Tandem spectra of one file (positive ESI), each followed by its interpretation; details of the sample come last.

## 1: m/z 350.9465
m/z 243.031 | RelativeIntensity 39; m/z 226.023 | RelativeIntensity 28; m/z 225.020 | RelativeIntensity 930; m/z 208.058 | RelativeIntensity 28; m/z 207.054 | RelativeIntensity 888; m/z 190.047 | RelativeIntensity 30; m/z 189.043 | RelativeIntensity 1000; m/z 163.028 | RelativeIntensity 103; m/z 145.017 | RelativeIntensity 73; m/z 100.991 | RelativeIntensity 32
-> No annotation. Observed at 259 s.

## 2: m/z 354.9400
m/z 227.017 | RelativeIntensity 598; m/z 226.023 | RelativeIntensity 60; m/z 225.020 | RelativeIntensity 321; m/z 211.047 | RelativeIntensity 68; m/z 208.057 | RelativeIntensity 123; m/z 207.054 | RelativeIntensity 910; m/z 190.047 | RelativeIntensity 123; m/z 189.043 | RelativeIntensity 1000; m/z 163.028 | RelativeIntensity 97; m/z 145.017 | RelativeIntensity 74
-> Not annotated. Observed at 260 s.

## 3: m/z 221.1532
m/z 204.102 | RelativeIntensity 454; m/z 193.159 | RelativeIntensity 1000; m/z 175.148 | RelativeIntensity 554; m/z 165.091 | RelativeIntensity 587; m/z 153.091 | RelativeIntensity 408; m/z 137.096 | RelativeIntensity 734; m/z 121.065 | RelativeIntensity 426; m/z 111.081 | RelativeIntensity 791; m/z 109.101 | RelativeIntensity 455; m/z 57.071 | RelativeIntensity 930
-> Ion formula C14H21O2+; adduct and structure open. Observed at 203 s.
Peak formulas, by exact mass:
- 57.071 C4H9+
- 109.101 C8H13+
- 111.081 C7H11O+
- 121.065 C8H9O+
- 137.096 C9H13O+
- 153.091 C9H13O2+
- 165.091 C10H13O2+
- 175.148 C13H19+
- 193.159 C13H21O+

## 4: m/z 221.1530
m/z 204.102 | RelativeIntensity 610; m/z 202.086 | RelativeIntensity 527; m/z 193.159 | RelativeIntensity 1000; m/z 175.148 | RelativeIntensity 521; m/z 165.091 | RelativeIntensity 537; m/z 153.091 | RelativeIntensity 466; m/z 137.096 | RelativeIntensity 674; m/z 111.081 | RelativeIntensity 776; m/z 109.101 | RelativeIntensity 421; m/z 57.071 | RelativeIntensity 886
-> Ion formula C14H21O2+; adduct and structure open. Observed at 220 s.
Peak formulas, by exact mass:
- 57.071 C4H9+
- 109.101 C8H13+
- 111.081 C7H11O+
- 137.096 C9H13O+
- 153.091 C9H13O2+
- 165.091 C10H13O2+
- 175.148 C13H19+
- 193.159 C13H21O+

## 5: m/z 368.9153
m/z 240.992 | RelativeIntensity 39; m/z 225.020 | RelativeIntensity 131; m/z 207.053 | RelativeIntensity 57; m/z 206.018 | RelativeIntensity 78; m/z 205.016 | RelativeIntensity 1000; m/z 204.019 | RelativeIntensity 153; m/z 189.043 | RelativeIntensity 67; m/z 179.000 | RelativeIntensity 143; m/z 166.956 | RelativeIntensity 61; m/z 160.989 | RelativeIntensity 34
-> No confident match or formula. Observed at 261 s.

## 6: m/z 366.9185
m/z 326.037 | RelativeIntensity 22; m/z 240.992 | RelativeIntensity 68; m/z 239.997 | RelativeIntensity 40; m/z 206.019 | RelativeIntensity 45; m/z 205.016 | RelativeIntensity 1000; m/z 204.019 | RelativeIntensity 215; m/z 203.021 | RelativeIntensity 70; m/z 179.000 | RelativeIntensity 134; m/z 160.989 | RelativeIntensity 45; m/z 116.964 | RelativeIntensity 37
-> No annotation. Observed at 264 s.

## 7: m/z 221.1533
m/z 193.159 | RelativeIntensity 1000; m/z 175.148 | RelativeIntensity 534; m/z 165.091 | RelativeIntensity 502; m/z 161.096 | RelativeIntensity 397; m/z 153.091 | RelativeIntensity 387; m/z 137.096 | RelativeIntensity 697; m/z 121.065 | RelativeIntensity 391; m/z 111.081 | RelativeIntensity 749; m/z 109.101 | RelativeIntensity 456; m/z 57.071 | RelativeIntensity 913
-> Ion formula C14H21O2+; adduct and structure open. Observed at 197 s.
Peak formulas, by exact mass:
- 57.071 C4H9+
- 109.101 C8H13+
- 111.081 C7H11O+
- 121.065 C8H9O+
- 137.096 C9H13O+
- 153.091 C9H13O2+
- 161.096 C11H13O+
- 165.091 C10H13O2+
- 175.148 C13H19+
- 193.159 C13H21O+

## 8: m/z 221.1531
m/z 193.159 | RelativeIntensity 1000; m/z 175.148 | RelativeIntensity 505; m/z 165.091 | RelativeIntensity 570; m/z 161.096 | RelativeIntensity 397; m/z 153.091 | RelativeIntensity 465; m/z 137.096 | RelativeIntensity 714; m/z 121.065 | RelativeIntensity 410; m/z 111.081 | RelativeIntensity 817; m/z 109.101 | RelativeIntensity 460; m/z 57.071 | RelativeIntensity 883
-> Ion formula C14H21O2+; adduct and structure open. Observed at 216 s.
Peak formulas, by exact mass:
- 57.071 C4H9+
- 109.101 C8H13+
- 111.081 C7H11O+
- 121.065 C8H9O+
- 137.096 C9H13O+
- 153.091 C9H13O2+
- 161.096 C11H13O+
- 165.091 C10H13O2+
- 175.148 C13H19+
- 193.159 C13H21O+

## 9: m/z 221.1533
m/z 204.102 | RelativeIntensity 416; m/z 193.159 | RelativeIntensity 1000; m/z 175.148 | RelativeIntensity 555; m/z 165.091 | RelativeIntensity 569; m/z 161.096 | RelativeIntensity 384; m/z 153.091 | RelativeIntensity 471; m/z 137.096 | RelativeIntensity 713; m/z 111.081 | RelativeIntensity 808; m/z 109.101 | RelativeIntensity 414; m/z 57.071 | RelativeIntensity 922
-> Ion formula C14H21O2+; adduct and structure open. Observed at 194 s.
Peak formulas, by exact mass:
- 57.071 C4H9+
- 109.101 C8H13+
- 111.081 C7H11O+
- 137.096 C9H13O+
- 153.091 C9H13O2+
- 161.096 C11H13O+
- 165.091 C10H13O2+
- 175.148 C13H19+
- 193.159 C13H21O+

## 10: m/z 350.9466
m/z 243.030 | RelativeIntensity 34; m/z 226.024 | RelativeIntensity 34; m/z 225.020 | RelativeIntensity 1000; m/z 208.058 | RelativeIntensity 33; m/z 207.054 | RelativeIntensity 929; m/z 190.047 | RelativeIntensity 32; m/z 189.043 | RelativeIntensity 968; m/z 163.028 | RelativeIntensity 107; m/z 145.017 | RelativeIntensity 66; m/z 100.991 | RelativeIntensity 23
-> No annotation. Observed at 254 s.

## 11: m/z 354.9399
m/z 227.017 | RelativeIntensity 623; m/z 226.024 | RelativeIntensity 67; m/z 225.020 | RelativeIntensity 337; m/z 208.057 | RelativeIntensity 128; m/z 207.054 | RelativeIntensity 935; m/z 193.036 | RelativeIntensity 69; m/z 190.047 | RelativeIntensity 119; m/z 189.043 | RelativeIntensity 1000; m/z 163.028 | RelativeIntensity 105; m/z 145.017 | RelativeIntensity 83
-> Unknown. Observed at 262 s.

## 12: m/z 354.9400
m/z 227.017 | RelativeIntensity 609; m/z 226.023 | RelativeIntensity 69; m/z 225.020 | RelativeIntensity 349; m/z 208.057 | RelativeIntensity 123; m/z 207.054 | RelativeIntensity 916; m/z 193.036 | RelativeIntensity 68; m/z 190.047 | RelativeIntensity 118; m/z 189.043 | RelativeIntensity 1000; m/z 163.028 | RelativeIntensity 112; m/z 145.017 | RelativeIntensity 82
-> No confident match or formula. Observed at 263 s.

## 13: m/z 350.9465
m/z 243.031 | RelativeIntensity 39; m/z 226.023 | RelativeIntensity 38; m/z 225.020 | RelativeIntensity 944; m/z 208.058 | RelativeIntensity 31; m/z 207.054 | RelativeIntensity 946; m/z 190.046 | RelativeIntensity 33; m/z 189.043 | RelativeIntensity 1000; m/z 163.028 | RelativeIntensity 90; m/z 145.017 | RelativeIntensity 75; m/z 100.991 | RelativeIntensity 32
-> Unknown. Observed at 255 s.

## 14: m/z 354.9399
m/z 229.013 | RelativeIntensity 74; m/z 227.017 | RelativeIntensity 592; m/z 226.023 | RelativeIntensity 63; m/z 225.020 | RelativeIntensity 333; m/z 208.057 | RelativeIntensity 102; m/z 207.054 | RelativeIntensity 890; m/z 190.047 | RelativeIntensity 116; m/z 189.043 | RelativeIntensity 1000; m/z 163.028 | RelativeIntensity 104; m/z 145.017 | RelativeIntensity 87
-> Unknown. Observed at 265 s.

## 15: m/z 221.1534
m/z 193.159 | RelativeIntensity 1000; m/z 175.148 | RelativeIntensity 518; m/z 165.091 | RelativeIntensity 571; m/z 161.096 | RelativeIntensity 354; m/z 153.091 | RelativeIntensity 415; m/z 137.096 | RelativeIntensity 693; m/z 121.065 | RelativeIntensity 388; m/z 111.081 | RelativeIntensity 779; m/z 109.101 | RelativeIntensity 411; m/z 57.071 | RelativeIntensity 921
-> Ion formula C14H21O2+; adduct and structure open. Observed at 199 s.
Peak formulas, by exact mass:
- 57.071 C4H9+
- 109.101 C8H13+
- 111.081 C7H11O+
- 121.065 C8H9O+
- 137.096 C9H13O+
- 153.091 C9H13O2+
- 161.096 C11H13O+
- 165.091 C10H13O2+
- 175.148 C13H19+
- 193.159 C13H21O+

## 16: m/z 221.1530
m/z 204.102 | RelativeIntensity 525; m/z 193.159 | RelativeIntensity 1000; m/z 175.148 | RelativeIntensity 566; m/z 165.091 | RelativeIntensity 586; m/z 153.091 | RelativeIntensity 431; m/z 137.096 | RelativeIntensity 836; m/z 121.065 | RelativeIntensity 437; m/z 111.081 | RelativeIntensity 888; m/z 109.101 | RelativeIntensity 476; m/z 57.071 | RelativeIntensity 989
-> Ion formula C14H21O2+; adduct and structure open. Observed at 218 s.
Peak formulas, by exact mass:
- 57.071 C4H9+
- 109.101 C8H13+
- 111.081 C7H11O+
- 121.065 C8H9O+
- 137.096 C9H13O+
- 153.091 C9H13O2+
- 165.091 C10H13O2+
- 175.148 C13H19+
- 193.159 C13H21O+

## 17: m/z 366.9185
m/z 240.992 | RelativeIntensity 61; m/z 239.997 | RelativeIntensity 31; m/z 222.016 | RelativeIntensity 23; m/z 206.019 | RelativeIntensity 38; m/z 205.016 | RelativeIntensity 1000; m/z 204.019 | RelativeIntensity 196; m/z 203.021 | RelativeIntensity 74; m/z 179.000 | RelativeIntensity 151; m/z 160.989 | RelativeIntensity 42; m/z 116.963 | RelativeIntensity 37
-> Unknown. Observed at 259 s.

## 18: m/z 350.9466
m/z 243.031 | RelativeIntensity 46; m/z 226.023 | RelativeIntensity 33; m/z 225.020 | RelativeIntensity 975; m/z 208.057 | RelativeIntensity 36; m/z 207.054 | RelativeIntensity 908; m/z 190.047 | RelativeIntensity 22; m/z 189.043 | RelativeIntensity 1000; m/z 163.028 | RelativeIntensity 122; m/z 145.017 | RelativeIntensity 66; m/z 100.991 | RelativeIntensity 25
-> Unknown. Observed at 254 s.

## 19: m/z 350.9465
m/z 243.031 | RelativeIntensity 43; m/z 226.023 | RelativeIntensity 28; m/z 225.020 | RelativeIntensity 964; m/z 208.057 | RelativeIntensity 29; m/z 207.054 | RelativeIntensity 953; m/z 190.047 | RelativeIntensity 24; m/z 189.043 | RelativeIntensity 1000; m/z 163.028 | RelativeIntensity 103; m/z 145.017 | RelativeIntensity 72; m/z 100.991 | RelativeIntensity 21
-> No annotation. Observed at 255 s.

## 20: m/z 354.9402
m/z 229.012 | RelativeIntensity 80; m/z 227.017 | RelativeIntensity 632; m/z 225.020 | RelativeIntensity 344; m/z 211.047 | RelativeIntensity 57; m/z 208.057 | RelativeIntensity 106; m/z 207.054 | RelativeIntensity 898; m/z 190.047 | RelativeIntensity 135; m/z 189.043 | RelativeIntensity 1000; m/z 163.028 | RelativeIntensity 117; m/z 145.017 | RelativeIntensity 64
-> Not annotated. Observed at 258 s.

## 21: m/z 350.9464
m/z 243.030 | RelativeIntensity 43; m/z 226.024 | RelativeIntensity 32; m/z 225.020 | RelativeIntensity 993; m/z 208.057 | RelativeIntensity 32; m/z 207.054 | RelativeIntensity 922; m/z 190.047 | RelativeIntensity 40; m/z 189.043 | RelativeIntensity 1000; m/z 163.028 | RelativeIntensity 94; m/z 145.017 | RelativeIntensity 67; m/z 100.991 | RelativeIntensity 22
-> Not annotated. Observed at 264 s.

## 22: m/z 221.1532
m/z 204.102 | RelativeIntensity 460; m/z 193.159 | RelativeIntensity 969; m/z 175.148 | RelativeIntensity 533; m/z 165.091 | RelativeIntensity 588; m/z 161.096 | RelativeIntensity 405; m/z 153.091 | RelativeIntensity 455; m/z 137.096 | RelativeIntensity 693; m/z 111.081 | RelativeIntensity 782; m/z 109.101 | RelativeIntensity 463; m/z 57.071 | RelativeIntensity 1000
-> Ion formula C14H21O2+; adduct and structure open. Observed at 201 s.
Peak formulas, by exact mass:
- 57.071 C4H9+
- 109.101 C8H13+
- 111.081 C7H11O+
- 137.096 C9H13O+
- 153.091 C9H13O2+
- 161.096 C11H13O+
- 165.091 C10H13O2+
- 175.148 C13H19+
- 193.159 C13H21O+

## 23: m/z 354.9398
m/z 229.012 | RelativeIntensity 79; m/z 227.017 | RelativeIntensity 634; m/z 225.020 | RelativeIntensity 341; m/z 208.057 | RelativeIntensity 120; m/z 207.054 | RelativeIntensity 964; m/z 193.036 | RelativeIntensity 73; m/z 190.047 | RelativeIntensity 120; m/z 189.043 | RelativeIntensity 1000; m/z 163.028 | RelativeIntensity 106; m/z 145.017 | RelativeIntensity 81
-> No annotation. Observed at 261 s.

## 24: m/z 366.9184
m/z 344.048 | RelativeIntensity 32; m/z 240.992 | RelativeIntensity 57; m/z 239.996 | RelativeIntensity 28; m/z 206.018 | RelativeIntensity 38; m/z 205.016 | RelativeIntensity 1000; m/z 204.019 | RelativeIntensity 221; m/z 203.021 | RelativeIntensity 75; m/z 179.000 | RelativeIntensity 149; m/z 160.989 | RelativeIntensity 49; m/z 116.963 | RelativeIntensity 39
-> No confident match or formula. Observed at 265 s.

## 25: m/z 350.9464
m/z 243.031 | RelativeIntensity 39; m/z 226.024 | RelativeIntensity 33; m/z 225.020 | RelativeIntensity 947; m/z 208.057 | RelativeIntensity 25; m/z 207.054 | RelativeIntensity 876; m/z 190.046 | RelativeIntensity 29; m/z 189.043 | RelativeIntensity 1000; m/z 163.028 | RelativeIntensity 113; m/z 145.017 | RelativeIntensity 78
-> No annotation. Observed at 264 s.

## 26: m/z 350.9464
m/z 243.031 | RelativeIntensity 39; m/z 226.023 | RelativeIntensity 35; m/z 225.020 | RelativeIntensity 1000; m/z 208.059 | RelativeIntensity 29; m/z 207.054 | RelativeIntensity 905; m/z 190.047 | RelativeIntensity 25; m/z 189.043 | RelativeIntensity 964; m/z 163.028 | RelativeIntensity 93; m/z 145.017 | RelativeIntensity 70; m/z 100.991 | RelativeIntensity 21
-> Not annotated. Observed at 256 s.

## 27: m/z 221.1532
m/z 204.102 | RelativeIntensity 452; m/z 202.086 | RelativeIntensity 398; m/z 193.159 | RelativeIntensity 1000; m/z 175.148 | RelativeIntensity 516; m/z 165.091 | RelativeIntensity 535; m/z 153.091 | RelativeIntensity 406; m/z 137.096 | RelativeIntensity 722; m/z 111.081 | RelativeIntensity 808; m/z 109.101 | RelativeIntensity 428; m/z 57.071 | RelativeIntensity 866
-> Ion formula C14H21O2+; adduct and structure open. Observed at 202 s.
Peak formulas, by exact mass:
- 57.071 C4H9+
- 109.101 C8H13+
- 111.081 C7H11O+
- 137.096 C9H13O+
- 153.091 C9H13O2+
- 165.091 C10H13O2+
- 175.148 C13H19+
- 193.159 C13H21O+

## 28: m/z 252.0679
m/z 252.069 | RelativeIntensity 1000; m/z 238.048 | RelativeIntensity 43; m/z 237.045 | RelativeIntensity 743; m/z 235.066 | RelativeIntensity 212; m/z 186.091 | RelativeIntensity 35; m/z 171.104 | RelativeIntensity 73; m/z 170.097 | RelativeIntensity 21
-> Ion C12H14NO3S+, likely [M+H]+ of C12H13NO3S; structure open. Class: Naphthalenes. Observed at 266 s.
Peak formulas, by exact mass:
- 186.091 C12H12NO+
- 252.069 precursor
Candidates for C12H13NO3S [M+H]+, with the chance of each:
- Dansyl acid, CN(C)c1cccc2c(S(=O)(=O)O)cccc12: 0.32
- 5-(dimethylamino)-2-naphthalenesulfonic acid, CN(C)c1cccc2cc(S(=O)(=O)O)ccc12: 0.03
- none of these: 0.65

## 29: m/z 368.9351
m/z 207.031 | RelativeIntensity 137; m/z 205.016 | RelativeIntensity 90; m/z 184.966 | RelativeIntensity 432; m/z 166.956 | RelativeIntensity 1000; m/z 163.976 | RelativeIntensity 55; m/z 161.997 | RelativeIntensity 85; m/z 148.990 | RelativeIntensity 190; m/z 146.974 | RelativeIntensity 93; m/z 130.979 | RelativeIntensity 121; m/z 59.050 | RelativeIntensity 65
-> No confident match or formula. Observed at 185 s.

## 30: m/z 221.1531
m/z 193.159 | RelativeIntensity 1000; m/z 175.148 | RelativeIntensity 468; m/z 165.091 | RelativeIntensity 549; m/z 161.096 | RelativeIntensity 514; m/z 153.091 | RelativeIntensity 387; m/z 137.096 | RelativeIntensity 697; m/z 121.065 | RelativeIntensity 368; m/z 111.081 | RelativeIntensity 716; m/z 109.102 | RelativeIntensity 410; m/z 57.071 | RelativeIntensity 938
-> Ion formula C14H21O2+; adduct and structure open. Observed at 214 s.
Peak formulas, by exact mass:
- 57.071 C4H9+
- 109.102 C8H13+
- 111.081 C7H11O+
- 121.065 C8H9O+
- 137.096 C9H13O+
- 153.091 C9H13O2+
- 161.096 C11H13O+
- 165.091 C10H13O2+
- 175.148 C13H19+
- 193.159 C13H21O+

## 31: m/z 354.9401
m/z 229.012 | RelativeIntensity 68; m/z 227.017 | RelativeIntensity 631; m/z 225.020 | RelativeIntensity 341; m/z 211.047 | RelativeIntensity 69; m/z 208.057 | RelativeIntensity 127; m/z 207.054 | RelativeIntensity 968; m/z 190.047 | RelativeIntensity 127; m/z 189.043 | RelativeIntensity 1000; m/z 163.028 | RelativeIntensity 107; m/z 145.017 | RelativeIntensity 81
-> No confident match or formula. Observed at 258 s.

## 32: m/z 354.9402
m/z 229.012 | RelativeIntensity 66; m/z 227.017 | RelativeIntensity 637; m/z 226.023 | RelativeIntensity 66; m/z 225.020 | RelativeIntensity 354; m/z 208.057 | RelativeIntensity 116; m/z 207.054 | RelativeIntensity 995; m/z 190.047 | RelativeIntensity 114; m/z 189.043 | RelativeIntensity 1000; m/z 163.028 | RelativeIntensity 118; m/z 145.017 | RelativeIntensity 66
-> Not annotated. Observed at 257 s.

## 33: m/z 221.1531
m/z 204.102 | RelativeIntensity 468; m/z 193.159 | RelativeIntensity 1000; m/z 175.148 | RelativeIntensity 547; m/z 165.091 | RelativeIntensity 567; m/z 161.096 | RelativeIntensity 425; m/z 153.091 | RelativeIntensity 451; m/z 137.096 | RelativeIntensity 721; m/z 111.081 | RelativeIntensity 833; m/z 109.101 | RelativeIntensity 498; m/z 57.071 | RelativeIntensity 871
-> Ion formula C14H21O2+; adduct and structure open. Observed at 219 s.
Peak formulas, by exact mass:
- 57.071 C4H9+
- 109.101 C8H13+
- 111.081 C7H11O+
- 137.096 C9H13O+
- 153.091 C9H13O2+
- 161.096 C11H13O+
- 165.091 C10H13O2+
- 175.148 C13H19+
- 193.159 C13H21O+

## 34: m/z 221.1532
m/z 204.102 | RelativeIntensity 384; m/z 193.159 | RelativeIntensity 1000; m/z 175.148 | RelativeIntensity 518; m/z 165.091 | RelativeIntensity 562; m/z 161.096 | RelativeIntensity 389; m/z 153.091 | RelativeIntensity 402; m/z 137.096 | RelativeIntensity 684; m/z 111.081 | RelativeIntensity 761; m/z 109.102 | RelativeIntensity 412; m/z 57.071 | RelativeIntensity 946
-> Ion formula C14H21O2+; adduct and structure open. Observed at 200 s.
Peak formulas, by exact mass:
- 57.071 C4H9+
- 109.102 C8H13+
- 111.081 C7H11O+
- 137.096 C9H13O+
- 153.091 C9H13O2+
- 161.096 C11H13O+
- 165.091 C10H13O2+
- 175.148 C13H19+
- 193.159 C13H21O+

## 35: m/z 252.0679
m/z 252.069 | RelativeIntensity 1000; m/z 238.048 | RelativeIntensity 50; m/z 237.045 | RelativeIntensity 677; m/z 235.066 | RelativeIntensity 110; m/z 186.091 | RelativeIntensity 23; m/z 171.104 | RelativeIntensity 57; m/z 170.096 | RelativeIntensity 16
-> Ion C12H14NO3S+, likely [M+H]+ of C12H13NO3S; structure open. Class: Naphthalenes. Observed at 265 s.
Candidates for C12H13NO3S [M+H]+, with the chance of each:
- Dansyl acid, CN(C)c1cccc2c(S(=O)(=O)O)cccc12: 0.32
- 5-(dimethylamino)-2-naphthalenesulfonic acid, CN(C)c1cccc2cc(S(=O)(=O)O)ccc12: 0.03
- none of these: 0.65

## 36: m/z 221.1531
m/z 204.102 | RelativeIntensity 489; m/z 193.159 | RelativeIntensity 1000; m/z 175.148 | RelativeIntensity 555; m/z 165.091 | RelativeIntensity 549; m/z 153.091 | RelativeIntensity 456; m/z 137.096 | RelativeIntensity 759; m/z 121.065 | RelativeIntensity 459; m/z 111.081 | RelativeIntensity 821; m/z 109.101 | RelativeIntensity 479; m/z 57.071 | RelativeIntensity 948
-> Ion formula C14H21O2+; adduct and structure open. Observed at 217 s.
Peak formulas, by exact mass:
- 57.071 C4H9+
- 109.101 C8H13+
- 111.081 C7H11O+
- 121.065 C8H9O+
- 137.096 C9H13O+
- 153.091 C9H13O2+
- 165.091 C10H13O2+
- 175.148 C13H19+
- 193.159 C13H21O+

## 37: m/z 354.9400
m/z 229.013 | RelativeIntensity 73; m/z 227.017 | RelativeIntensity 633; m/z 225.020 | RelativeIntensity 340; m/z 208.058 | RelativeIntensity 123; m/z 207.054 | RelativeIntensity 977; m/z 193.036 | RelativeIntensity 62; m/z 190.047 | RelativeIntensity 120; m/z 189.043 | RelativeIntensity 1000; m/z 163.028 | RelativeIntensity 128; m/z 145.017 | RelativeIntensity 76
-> Unknown. Observed at 256 s.

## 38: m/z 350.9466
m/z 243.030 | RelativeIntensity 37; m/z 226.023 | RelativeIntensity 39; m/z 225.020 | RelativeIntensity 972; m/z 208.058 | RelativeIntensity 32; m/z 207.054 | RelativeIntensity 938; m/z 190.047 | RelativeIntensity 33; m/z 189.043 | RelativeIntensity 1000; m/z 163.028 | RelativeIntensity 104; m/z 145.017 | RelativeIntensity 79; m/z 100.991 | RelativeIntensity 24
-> No confident match or formula. Observed at 253 s.

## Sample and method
Source given for the study: environmental samples
Method: carbonyl derivatization
Material: fracking fluid
Dataset: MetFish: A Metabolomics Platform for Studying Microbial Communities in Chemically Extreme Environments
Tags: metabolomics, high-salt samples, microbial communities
